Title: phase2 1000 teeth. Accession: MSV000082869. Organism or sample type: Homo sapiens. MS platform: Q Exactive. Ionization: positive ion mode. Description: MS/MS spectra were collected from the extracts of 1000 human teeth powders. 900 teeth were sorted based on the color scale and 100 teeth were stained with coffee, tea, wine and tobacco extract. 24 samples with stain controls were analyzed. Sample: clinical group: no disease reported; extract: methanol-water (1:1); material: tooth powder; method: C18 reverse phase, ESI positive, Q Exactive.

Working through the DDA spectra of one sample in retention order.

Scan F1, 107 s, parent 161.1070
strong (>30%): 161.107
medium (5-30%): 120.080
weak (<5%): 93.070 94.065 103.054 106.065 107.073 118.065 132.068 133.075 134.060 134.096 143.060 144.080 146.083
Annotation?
The ion is C10H13N2+. Confidence 0.99.
Fragment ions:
103.054 C8H7+ (C2H6N2 lost)
107.073 C7H9N+•
120.080 C8H10N+ (C2H3N lost)
133.075 C8H9N2+ (C2H4 lost)
144.080 C10H10N+ (NH3 lost)
146.083 C9H10N2+•
161.107 C10H13N2+ precursor

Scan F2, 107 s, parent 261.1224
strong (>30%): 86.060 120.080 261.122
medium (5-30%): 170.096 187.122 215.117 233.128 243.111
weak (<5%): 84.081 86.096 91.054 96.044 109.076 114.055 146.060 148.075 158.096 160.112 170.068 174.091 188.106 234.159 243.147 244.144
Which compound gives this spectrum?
C14H16N2O3, [M+H]+: cyclo(-L-Phe-D-6-Hyp) or an isomer (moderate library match). O=C1C(Cc2ccccc2)NC(=O)C2(O)CCCN12.
Fragment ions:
86.060 C4H8NO+
91.054 C7H7+
96.044 C5H6NO+
114.055 C5H8NO2+
120.080 C8H10N+
146.060 C9H8NO+
148.075 C9H10NO+
160.112 C11H14N+
170.096 C12H12N+ (C2H5NO3 lost)
187.122 C12H15N2+ (C2H2O3 lost)
188.106 C12H14NO+ (C2H3NO2 lost)
215.117 C13H15N2O+ (CH2O2 lost)
261.122 C14H17N2O3+ precursor

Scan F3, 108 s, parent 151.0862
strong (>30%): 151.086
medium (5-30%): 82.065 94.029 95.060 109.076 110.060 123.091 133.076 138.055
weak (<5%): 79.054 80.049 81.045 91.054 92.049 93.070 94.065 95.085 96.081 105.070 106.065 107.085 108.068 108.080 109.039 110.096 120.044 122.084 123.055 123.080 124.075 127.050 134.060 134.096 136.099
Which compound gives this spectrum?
The ion is C8H11N2O+. Confidence 0.99.
Fragment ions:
79.054 C6H7+ (C2H4N2O lost)
80.049 C5H6N+ (C3H5NO lost)
81.045 C4H5N2+ (C4H6O lost)
82.065 C5H8N+ (C3H3NO lost)
91.054 C7H7+ (CH4N2O lost)
92.049 C6H6N+ (C2H5NO lost)
93.070 C7H9+ (CH2N2O lost)
94.029 C5H4NO+ (C3H7N lost)
94.065 C6H8N+ (C2H3NO lost)
95.060 C5H7N2+ (C3H4O lost)
95.085 C7H11+ (CN2O lost)
96.081 C6H10N+ (C2HNO lost)
106.065 C7H8N+ (CH3NO lost)
108.080 C7H10N+ (HNCO lost)
109.039 C5H5N2O+ (C3H6 lost)
109.076 C6H9N2+ (C2H2O lost)
110.060 C6H8NO+ (C2H3N lost)
120.044 C7H6NO+ (CH5N lost)
123.055 C6H7N2O+ (C2H4 lost)
123.091 C7H11N2+ (CO lost)
124.075 C7H10NO+ (HCN lost)
133.076 C8H9N2+ (H2O lost)
134.060 C8H8NO+ (NH3 lost)
151.086 C8H11N2O+ precursor

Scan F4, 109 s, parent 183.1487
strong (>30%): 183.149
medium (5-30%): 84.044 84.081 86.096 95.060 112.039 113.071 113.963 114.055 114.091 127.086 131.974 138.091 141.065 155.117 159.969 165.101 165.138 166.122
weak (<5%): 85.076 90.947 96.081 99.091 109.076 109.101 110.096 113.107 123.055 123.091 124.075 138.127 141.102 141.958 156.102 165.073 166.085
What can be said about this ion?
The ion is C10H19N2O+. Confidence 0.94.
Fragment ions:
84.044 C4H6NO+ (C6H13N lost)
84.081 C5H10N+ (C5H9NO lost)
85.076 C4H9N2+ (C6H10O lost)
86.096 C5H12N+ (C5H7NO lost)
95.060 C5H7N2+ (C5H12O lost)
96.081 C6H10N+ (C4H9NO lost)
99.091 C5H11N2+ (C5H8O lost)
109.076 C6H9N2+ (C4H10O lost)
109.101 C8H13+ (C2H6N2O lost)
110.096 C7H12N+ (C3H7NO lost)
113.071 C5H9N2O+ (C5H10 lost)
113.107 C6H13N2+ (C4H6O lost)
114.091 C6H12NO+ (C4H7N lost)
123.091 C7H11N2+ (C3H8O lost)
124.075 C7H10NO+ (C3H9N lost)
127.086 C6H11N2O+ (C4H8 lost)
138.091 C8H12NO+ (C2H7N lost)
138.127 C9H16N+ (CH3NO lost)
141.102 C7H13N2O+ (C3H6 lost)
155.117 C8H15N2O+ (C2H4 lost)
165.138 C10H17N2+ (H2O lost)
166.122 C10H16NO+ (NH3 lost)
183.149 C10H19N2O+ precursor

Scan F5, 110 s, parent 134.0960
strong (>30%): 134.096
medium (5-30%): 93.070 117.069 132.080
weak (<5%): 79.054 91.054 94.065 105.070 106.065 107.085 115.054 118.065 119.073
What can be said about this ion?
The ion is C9H12N+. Confidence 1.00.
Fragment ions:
79.054 C6H7+ (C3H5N lost)
91.054 C7H7+ (C2H5N lost)
93.070 C7H9+ (C2H3N lost)
94.065 C6H8N+ (C3H4 lost)
105.070 C8H9+ (CH3N lost)
106.065 C7H8N+ (C2H4 lost)
107.085 C8H11+ (HCN lost)
117.069 C9H9+ (NH3 lost)
118.065 C8H8N+ (CH4 lost)
134.096 C9H12N+ precursor

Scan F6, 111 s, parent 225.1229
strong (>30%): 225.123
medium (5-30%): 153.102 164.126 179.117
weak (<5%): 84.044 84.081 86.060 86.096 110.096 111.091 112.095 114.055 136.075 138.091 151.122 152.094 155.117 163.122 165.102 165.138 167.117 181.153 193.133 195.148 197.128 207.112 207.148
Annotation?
Best ion formula, uncertain: C11H17N2O3+. Confidence 0.78.
Fragment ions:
84.044 C4H6NO+
84.081 C5H10N+
86.096 C5H12N+
110.096 C7H12N+
111.091 C6H11N2+
151.122 C9H15N2+ (C2H2O3 lost)
153.102 C8H13N2O+ (C3H4O2 lost)
179.117 C10H15N2O+ (CH2O2 lost)
197.128 C10H17N2O2+ (CO lost)
207.112 C11H15N2O2+ (H2O lost)
225.123 C11H17N2O3+ precursor

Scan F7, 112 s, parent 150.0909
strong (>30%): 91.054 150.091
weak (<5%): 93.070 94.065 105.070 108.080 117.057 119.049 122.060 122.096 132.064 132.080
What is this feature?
The ion is C9H12NO+. Confidence 1.00.
Fragment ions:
91.054 C7H7+ (C2H5NO lost)
122.096 C8H12N+ (CO lost)
132.080 C9H10N+ (H2O lost)
150.091 C9H12NO+ precursor

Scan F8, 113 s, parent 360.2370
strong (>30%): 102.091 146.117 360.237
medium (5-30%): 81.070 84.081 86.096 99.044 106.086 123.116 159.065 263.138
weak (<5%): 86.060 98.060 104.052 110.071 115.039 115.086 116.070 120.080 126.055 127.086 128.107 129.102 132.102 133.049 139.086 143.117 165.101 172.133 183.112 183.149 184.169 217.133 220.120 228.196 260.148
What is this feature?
Ion C18H34NO6+, likely [M+H]+ of C18H33NO6; structure open. Confidence 0.97.
Candidates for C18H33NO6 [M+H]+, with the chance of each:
COC(=O)CCC(=O)OC1CC(C)(C)N(OCC(C)(C)O)C(C)(C)C1: 0.04
CC(C)(O)CON1C(C)(C)CC(OC(=O)CCCC(=O)O)CC1(C)C: 0.03
CC1(C)CC(O)CC(C)(C)N1CCOCCOC(=O)CCCC(=O)O (in silico): 0.03
other: 0.90
Fragment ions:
81.070 C6H9+
84.081 C5H10N+
86.060 C4H8NO+
86.096 C5H12N+
99.044 C5H7O2+
102.091 C5H12NO+
106.086 C4H12NO2+
115.039 C5H7O3+
120.080 C8H10N+
123.116 C9H15+
146.117 C7H16NO2+
159.065 C7H11O4+
172.133 C9H18NO2+
360.237 C18H34NO6+ precursor

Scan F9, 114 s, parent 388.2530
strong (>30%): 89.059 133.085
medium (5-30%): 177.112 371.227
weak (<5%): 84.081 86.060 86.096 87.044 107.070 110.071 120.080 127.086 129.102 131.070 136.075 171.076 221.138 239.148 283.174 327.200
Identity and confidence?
Best structure, with high confidence: Octaethylene glycol, OCCOCCOCCOCCOCCOCCOCCOCCO (C16H34O9, [M+NH4]+). Confidence 0.90.
Candidates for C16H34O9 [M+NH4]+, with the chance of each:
Octaethylene glycol, OCCOCCOCCOCCOCCOCCOCCOCCO: 0.90
other: 0.10
Fragment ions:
89.059 C4H9O2+ (piece *CCOCCO)
133.085 C6H13O3+ (piece *CCOCCOCCO)
177.112 C8H17O4+ (piece *CCOCCOCCOCCO)
371.227 C16H35O9+ (NH3 lost)

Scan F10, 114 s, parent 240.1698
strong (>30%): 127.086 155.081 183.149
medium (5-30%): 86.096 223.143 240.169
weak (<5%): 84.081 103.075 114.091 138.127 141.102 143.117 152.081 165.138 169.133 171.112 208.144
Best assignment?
The ion is C12H22N3O2+. Confidence 0.96.
Fragment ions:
86.096 C5H12N+
127.086 C6H11N2O+
143.117 C7H15N2O+ (C5H7NO lost)
155.081 C7H11N2O2+ (C5H11N lost)
183.149 C10H19N2O+ (C2H3NO lost)
223.143 C12H19N2O2+ (NH3 lost)
240.169 C12H22N3O2+ precursor

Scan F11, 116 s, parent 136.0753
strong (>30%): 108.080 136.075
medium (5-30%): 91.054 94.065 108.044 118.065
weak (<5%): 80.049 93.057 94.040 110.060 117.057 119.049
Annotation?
The ion is C8H10NO+. Confidence 1.00.
Fragment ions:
80.049 C5H6N+ (C3H4O lost)
91.054 C7H7+ (CH3NO lost)
94.065 C6H8N+ (C2H2O lost)
108.044 C6H6NO+ (C2H4 lost)
108.080 C7H10N+ (CO lost)
118.065 C8H8N+ (H2O lost)
136.075 C8H10NO+ precursor

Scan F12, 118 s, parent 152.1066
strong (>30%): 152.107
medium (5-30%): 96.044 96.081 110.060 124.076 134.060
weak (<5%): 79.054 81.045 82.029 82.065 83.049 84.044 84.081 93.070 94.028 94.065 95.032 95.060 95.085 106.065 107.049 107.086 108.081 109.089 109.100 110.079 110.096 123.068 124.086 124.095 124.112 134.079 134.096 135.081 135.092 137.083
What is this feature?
The ion is C9H14NO+. Confidence 1.00.
Fragment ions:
79.054 C6H7+ (C3H7NO lost)
82.029 C4H4NO+ (C5H10 lost)
82.065 C5H8N+ (C4H6O lost)
83.049 C5H7O+ (C4H7N lost)
84.044 C4H6NO+ (C5H8 lost)
84.081 C5H10N+ (C4H4O lost)
93.070 C7H9+ (C2H5NO lost)
94.028 C5H4NO+ (C4H10 lost)
94.065 C6H8N+ (C3H6O lost)
95.085 C7H11+ (C2H3NO lost)
96.044 C5H6NO+ (C4H8 lost)
96.081 C6H10N+ (C3H4O lost)
106.065 C7H8N+ (C2H6O lost)
107.049 C7H7O+ (C2H7N lost)
107.086 C8H11+ (CH3NO lost)
108.081 C7H10N+ (C2H4O lost)
109.100 C8H13+ (HNCO lost)
110.060 C6H8NO+ (C3H6 lost)
110.096 C7H12N+ (C2H2O lost)
123.068 C7H9NO+•
124.076 C7H10NO+ (C2H4 lost)
124.112 C8H14N+ (CO lost)
134.096 C9H12N+ (H2O lost)
137.083 C8H11NO+•
152.107 C9H14NO+ precursor

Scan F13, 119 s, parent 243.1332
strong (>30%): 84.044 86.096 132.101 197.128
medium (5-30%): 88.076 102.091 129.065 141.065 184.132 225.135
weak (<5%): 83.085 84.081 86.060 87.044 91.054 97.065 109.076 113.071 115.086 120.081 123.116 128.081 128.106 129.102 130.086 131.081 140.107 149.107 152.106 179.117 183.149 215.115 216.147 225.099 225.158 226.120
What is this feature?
Ion C11H19N2O4+, likely [M+H]+ of C11H18N2O4; structure open. Confidence 0.88.
Candidates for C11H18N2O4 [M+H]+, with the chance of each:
Pyroglutamylleucine, CC(C)CC(NC(=O)C1CCC(=O)N1)C(=O)O: 0.13
CC(C)CC1NC(=O)C(CCC(=O)O)NC1=O: 0.03
other: 0.84
Fragment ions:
84.044 C4H6NO+
84.081 C5H10N+
86.096 C5H12N+
88.076 C4H10NO+
102.091 C5H12NO+
129.065 C5H9N2O2+
132.101 C6H14NO2+
141.065 C6H9N2O2+
184.132 C10H18NO2+ (CHNO2 lost)
197.128 C10H17N2O2+ (CH2O2 lost)

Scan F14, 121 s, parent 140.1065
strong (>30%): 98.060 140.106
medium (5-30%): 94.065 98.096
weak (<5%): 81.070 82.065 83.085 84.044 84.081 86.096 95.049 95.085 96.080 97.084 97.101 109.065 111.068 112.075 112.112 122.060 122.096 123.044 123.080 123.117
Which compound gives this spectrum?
The ion is C8H14NO+. Confidence 1.00.
Fragment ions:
81.070 C6H9+ (C2H5NO lost)
84.044 C4H6NO+ (C4H8 lost)
84.081 C5H10N+ (C3H4O lost)
94.065 C6H8N+ (C2H6O lost)
95.085 C7H11+ (CH3NO lost)
96.080 C6H10N+ (C2H4O lost)
98.060 C5H8NO+ (C3H6 lost)
98.096 C6H12N+ (C2H2O lost)
112.075 C6H10NO+ (C2H4 lost)
112.112 C7H14N+ (CO lost)
140.106 C8H14NO+ precursor

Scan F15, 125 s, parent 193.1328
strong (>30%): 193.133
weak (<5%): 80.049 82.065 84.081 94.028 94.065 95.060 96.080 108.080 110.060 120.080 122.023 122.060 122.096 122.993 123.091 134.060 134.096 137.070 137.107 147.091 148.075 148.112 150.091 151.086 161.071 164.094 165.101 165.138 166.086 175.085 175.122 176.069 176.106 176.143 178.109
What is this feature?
Ion C11H17N2O+, likely [M+H]+ of C11H16N2O; structure open. Confidence 0.77.
Fragment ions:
80.049 C5H6N+
82.065 C5H8N+
84.081 C5H10N+
94.028 C5H4NO+ (C6H13N lost)
94.065 C6H8N+ (C5H9NO lost)
95.060 C5H7N2+ (C6H10O lost)
96.080 C6H10N+ (C5H7NO lost)
108.080 C7H10N+ (C4H7NO lost)
110.060 C6H8NO+ (C5H9N lost)
120.080 C8H10N+ (C3H7NO lost)
122.060 C7H8NO+ (C4H9N lost)
122.096 C8H12N+ (C3H5NO lost)
123.091 C7H11N2+ (C4H6O lost)
134.060 C8H8NO+ (C3H9N lost)
134.096 C9H12N+ (C2H5NO lost)
137.070 C7H9N2O+ (C4H8 lost)
137.107 C8H13N2+ (C3H4O lost)
147.091 C9H11N2+ (C2H6O lost)
148.075 C9H10NO+ (C2H7N lost)
148.112 C10H14N+ (CH3NO lost)
150.091 C9H12NO+ (C2H5N lost)
151.086 C8H11N2O+ (C3H6 lost)
164.094 C9H12N2O+•
165.101 C9H13N2O+ (C2H4 lost)
165.138 C10H17N2+ (CO lost)
175.122 C11H15N2+ (H2O lost)
176.106 C11H14NO+ (NH3 lost)
178.109 C10H14N2O+•
193.133 C11H17N2O+ precursor

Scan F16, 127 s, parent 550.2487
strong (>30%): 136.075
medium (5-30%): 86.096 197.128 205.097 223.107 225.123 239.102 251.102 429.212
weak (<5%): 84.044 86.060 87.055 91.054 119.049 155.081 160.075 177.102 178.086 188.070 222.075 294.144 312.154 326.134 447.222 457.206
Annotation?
Ion C25H36N5O9+, likely [M+H]+ of C25H35N5O9; structure open. Likely class: Polypeptides. Confidence 0.99.
Candidates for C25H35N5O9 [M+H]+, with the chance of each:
CC(C)CC(NC(=O)C1CCC(=O)N1)C(=O)NC(CO)C(=O)NC(Cc1ccc(O)cc1)C(=O)NCC(=O)O (in silico): 0.12
CCC(C)C(NC(=O)C1CCC(=O)N1)C(=O)NC(CO)C(=O)NC(Cc1ccc(O)cc1)C(=O)NCC(=O)O (in silico): 0.04
other: 0.84
Fragment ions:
86.096 C5H12N+
136.075 C8H10NO+
197.128 C10H17N2O2+
205.097 C11H13N2O2+
223.107 C11H15N2O3+
225.123 C11H17N2O3+
239.102 C11H15N2O4+
251.102 C12H15N2O4+
312.154 C14H22N3O5+

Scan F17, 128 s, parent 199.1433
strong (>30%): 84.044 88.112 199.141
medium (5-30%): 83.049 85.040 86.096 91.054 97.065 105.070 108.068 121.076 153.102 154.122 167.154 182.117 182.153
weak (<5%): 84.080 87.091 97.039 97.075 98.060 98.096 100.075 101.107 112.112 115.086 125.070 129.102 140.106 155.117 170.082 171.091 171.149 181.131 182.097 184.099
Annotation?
The ion is C10H19N2O2+. Likely class: Carboxylic acids and derivatives. Confidence 1.00.
Fragment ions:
83.049 C5H7O+
84.044 C4H6NO+
84.080 C5H10N+
85.040 C3H5N2O+
86.096 C5H12N+
88.112 C5H14N+
91.054 C7H7+
97.065 C6H9O+
105.070 C8H9+ (C2H10N2O2 lost)
121.076 C7H9N2+ (C3H10O2 lost)
153.102 C8H13N2O+ (C2H6O lost)
154.122 C9H16NO+ (CH3NO lost)
171.149 C9H19N2O+ (CO lost)
182.117 C10H16NO2+ (NH3 lost)
199.141 C10H19N2O2+ precursor

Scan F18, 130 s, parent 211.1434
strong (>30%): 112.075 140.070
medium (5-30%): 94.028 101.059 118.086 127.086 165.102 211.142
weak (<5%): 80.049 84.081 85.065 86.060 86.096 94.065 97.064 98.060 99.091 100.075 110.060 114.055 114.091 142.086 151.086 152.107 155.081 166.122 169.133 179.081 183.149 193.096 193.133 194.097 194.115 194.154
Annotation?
The ion is C11H19N2O2+. Confidence 1.00.
Fragment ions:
86.096 C5H12N+
94.028 C5H4NO+
101.059 C5H9O2+
112.075 C6H10NO+ (C5H9NO lost)
118.086 C5H12NO2+ (C6H7N lost)
127.086 C6H11N2O+ (C5H8O lost)
140.070 C7H10NO2+ (C4H9N lost)
165.102 C9H13N2O+ (C2H6O lost)
211.142 C11H19N2O2+ precursor
